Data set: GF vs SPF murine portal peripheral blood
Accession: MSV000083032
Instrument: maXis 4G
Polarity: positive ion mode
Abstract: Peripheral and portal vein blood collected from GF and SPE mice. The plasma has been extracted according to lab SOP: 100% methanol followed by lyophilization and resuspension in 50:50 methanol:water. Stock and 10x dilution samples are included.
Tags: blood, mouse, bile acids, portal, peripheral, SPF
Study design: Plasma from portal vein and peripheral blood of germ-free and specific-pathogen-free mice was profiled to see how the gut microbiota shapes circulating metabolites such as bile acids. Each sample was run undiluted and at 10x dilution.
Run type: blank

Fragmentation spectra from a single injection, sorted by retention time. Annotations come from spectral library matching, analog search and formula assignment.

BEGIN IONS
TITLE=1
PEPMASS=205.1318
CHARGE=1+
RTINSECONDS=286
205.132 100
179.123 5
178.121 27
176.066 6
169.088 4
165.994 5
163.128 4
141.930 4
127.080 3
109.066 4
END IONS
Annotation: Likely formula C10H18N2O ([M+Na]+, ion C10H18N2NaO+). Another ion of the same compound would help confirm this. (p = 0.91).
Fragment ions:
109.066: C7H9O+ loss of C3H9N2Na
178.121: C9H17NNaO+ loss of HCN
205.132: C10H18N2NaO+ (precursor)

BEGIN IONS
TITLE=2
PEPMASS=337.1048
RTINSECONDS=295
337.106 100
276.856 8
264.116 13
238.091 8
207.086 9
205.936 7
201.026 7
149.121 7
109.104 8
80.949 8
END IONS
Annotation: Unknown.

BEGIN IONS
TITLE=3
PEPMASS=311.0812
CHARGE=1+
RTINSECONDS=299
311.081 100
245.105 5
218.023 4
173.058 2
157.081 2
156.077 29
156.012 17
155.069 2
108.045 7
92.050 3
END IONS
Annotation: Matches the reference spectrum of Sulfadimethoxine. Formula C12H14N4O4S, ion [M+H]+, structure COc1cc(NS(=O)(=O)c2ccc(N)cc2)nc(OC)n1. Could also be Sulfadoxine (COc1ncnc(NS(=O)(=O)c2ccc(N)cc2)c1OC).
Fragment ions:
92.050: C6H6N+
108.045: C6H6NO+
156.012: C6H6NO2S+
156.077: C6H10N3O2+
173.058: C6H9N2O4+
245.105: C12H13N4O2+ loss of H2O2S
311.081: C12H15N4O4S+ (precursor)

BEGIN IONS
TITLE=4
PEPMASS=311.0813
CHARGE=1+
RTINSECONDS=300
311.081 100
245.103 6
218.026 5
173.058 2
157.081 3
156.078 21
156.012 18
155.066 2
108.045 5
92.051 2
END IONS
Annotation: C12H14N4O4S, seen as [M+H]+. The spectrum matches Sulfadimethoxine, COc1cc(NS(=O)(=O)c2ccc(N)cc2)nc(OC)n1 (MSI level 2). Could also be Sulfadoxine (COc1ncnc(NS(=O)(=O)c2ccc(N)cc2)c1OC).
Fragment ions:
108.045: C6H6NO+
156.012: C6H6NO2S+
156.078: C6H10N3O2+
218.026: C6H8N3O4S+ loss of C6H7N
311.081: C12H15N4O4S+ (precursor)

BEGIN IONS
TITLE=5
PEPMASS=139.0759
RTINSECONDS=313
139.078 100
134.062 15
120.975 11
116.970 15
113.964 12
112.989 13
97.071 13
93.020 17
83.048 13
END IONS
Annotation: Unassigned.

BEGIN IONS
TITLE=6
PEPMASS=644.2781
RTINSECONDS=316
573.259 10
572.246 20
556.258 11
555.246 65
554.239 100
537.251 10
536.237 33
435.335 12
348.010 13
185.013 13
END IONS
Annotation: No confident match or formula.

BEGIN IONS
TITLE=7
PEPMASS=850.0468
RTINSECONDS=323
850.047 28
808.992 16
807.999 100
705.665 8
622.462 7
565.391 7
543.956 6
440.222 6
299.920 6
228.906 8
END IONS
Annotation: No annotation.

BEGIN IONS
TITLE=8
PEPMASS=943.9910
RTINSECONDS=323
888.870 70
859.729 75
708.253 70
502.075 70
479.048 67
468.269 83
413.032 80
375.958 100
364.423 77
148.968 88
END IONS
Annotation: Not annotated.
